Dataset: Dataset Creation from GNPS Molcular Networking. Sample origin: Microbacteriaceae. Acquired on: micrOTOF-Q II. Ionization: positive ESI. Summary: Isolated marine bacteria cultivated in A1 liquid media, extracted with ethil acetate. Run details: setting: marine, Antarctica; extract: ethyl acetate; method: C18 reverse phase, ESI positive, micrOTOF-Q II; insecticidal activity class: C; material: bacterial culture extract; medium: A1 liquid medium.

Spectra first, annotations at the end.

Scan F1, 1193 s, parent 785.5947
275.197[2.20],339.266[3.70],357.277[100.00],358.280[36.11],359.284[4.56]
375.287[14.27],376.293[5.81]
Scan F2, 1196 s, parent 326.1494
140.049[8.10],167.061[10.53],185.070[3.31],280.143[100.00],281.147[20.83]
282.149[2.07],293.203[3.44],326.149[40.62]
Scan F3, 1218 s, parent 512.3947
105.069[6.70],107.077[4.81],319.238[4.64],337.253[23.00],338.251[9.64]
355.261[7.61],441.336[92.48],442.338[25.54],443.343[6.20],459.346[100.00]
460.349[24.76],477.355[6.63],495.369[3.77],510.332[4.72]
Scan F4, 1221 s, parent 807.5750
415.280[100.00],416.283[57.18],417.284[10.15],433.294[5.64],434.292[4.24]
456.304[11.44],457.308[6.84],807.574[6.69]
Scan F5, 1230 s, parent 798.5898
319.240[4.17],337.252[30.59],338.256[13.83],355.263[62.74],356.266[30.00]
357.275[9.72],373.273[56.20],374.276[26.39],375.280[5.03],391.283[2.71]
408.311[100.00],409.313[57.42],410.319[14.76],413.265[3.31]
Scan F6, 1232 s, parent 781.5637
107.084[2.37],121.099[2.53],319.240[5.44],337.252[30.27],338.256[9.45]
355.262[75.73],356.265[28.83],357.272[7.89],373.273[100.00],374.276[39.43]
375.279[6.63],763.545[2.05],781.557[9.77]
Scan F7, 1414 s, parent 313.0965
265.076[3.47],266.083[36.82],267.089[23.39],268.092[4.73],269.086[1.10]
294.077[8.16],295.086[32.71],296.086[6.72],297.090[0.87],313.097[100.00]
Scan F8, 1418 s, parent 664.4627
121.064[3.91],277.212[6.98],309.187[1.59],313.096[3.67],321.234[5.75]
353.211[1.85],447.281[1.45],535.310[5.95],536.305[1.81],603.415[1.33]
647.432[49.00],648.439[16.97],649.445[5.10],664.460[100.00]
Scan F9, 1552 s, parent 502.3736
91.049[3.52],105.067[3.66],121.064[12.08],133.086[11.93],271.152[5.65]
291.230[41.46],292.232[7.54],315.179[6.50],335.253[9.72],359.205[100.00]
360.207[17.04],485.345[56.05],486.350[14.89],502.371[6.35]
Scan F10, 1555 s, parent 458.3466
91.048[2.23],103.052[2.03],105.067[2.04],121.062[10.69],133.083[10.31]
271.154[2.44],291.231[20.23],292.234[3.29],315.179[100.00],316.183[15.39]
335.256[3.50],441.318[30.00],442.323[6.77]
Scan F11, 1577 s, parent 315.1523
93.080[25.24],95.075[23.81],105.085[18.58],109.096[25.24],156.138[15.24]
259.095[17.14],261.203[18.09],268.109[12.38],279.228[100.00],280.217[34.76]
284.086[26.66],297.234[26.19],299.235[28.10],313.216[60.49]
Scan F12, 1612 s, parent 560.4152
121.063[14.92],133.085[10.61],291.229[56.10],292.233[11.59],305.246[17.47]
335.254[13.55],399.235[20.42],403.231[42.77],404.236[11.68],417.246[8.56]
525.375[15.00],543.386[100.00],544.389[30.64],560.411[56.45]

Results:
F1 (785.5947): [2M+H]+ of Deoxycholic acid (C24H40O4); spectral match. C(CC(C)C1CCC2C3CCC4CC(O)CCC4(C)C3CC(O)C12C)C(=O)O Alternative with the same formula: ChenoDeoxyCholic acid (CC(CCC(=O)O)C1CCC2C3C(O)CC4CC(O)CCC4(C)C3CCC12C). Belongs to Lipids and lipid-like molecules > Steroids and steroid derivatives.
Peaks: 339.266: C24H35O+; 357.277: C24H37O2+; 375.287: C24H39O3+
F2 (326.1494): Ion C18H20N3O3+, likely [M+H]+ of C18H19N3O3; structure open.
Peaks: 140.049: C10H6N+; 280.143: C17H18N3O+ (loss of CH2O2); 326.149: C18H20N3O3+ (precursor)
Chance of each structure for C18H19N3O3 [M+H]+: CCC(C)C(NC(=O)c1cc2c(cn1)[nH]c1ccccc12)C(=O)O (12%); CCC(C)C(NC(=O)c1nccc2c1[nH]c1ccccc12)C(=O)O (in silico) (9%); CC(C)CC(NC(=O)c1cc2c(cn1)[nH]c1ccccc12)C(=O)O (5%); other (74%)
F3 (512.3947): Ion formula C29H54NO6+; adduct and structure open. Class: Steroids and steroid derivatives.
Peaks: 105.069: C8H9+; 338.251: C16H36NO6+; 441.336: C29H45O3+ (loss of H9NO3); 459.346: C29H47O4+ (loss of 2 H2O + NH3); 477.355: C29H49O5+ (loss of H2O + NH3)
F4 (807.5750): Ion formula C48H80NaO8+; adduct and structure open. Class: Steroids and steroid derivatives.
Peaks: 415.280: C24H40NaO4+; 433.294: C26H41O5+; 457.308: C30H42NaO2+; 807.574: C48H80NaO8+ (precursor)
F5 (798.5898): Ion formula C48H80NO8+; adduct and structure open. Another ion of the same compound would help confirm this.
Peaks: 319.240: C24H31+; 337.252: C24H33O+; 355.263: C24H35O2+; 373.273: C24H37O3+; 408.311: C24H42NO4+; 409.313: C21H45O7+
F6 (781.5637): Ion formula C48H77O8+; adduct and structure open. Class: Steroids and steroid derivatives.
Peaks: 319.240: C24H31+; 337.252: C24H33O+; 355.262: C24H35O2+; 373.273: C24H37O3+; 781.557: C48H77O8+ (precursor)
F7 (313.0965): Ion C20H13N2O2+, likely [M+H]+ of C20H12N2O2; structure open.
Peaks: 266.083: C19H10N2+•; 295.086: C20H11N2O+ (loss of H2O); 313.097: C20H13N2O2+ (precursor)
Chance of each structure for C20H12N2O2 [M+H]+: 5,8-dihydroquinolino[4,3-b]acridine-6,13-dione, O=c1c2ccccc2[nH]c2cc3c(=O)[nH]c4ccccc4c3cc12 (19%); 5,12-dihydroquinolino[4,3-j]phenanthridine-6,13-dione, O=c1[nH]c2ccccc2c2cc3c(=O)[nH]c4ccccc4c3cc12 (13%); O=c1[nH]c2ccccc2c2c1c(=O)[nH]c1c3ccccc3ccc12 (10%); Quinacridone, O=c1c2ccccc2[nH]c2cc3c(=O)c4ccccc4[nH]c3cc12 (7%); 5,13-dihydroquinolino[2,3-a]acridine-8,14-dione, O=c1c2ccccc2[nH]c2c1ccc1[nH]c3ccccc3c(=O)c12 (4%); other (47%)
F8 (664.4627): Ion C34H66NO11+, likely [M+NH4]+ of C34H62O11; structure open. Class: Benzene and substituted derivatives.
Peaks: 121.064: C8H9O+; 535.310: C26H47O11+; 647.432: C34H63O11+ (loss of NH3); 664.460: C34H66NO11+ (precursor)
Chance of each structure for C34H62O11 [M+NH4]+: Oxtoxynol-10, CC(C)(C)CC(C)(C)c1ccc(OCCOCCOCCOCCOCCOCCOCCOCCOCCOCCO)cc1 (48%); CCCCCC(C)(C)c1ccc(OCCOCCOCCOCCOCCOCCOCCOCCOCCOCCO)cc1 (7%); CCCCCCCCc1ccc(OCCOCCOCCOCCOCCOCCOCCOCCOCCOCCO)cc1 (4%); CCCCCCCCc1ccccc1OCCOCCOCCOCCOCCOCCOCCOCCOCCOCCO (4%); other (37%)
F9 (502.3736): Ion C27H52NO7+, likely [M+NH4]+ of C27H48O7; structure open.
Peaks: 121.064: C8H9O+; 271.152: C14H23O5+; 315.179: C16H27O6+; 359.205: C18H31O7+; 485.345: C27H49O7+ (loss of NH3); 502.371: C27H52NO7+ (precursor)
Chance of each structure for C27H48O7 [M+NH4]+: CCCCCCC(C)(C)c1ccc(OCCOCCOCCOCCOCCOCCO)cc1 (16%); CCCCCCCCCc1ccc(OCCOCCOCCOCCOCCOCCO)cc1 (4%); other (80%)
F10 (458.3466): Ion C25H48NO6+, likely [M+NH4]+ of C25H44O6; structure open.
Peaks: 315.179: C16H27O6+; 441.318: C25H45O6+ (loss of NH3)
Chance of each structure for C25H44O6 [M+NH4]+: CCCCCCC(C)(C)c1ccc(OCCOCCOCCOCCOCCO)cc1 (26%); CCCCCCCCCc1ccc(OCCOCCOCCOCCOCCO)cc1 (11%); CCCCCC(C)(CC)c1ccc(OCCOCCOCCOCCOCCO)cc1 (4%); other (59%)
F11 (315.1523): Not annotated.
F12 (560.4152): Ion C30H58NO8+, likely [M+NH4]+ of C30H54O8; structure open.
Peaks: 291.229: C19H31O2+; 305.246: C20H33O2+; 403.231: C20H35O8+; 417.246: C21H37O8+; 525.375: C30H53O7+ (loss of H2O + NH3); 543.386: C30H55O8+ (loss of NH3); 560.411: C30H58NO8+ (precursor)
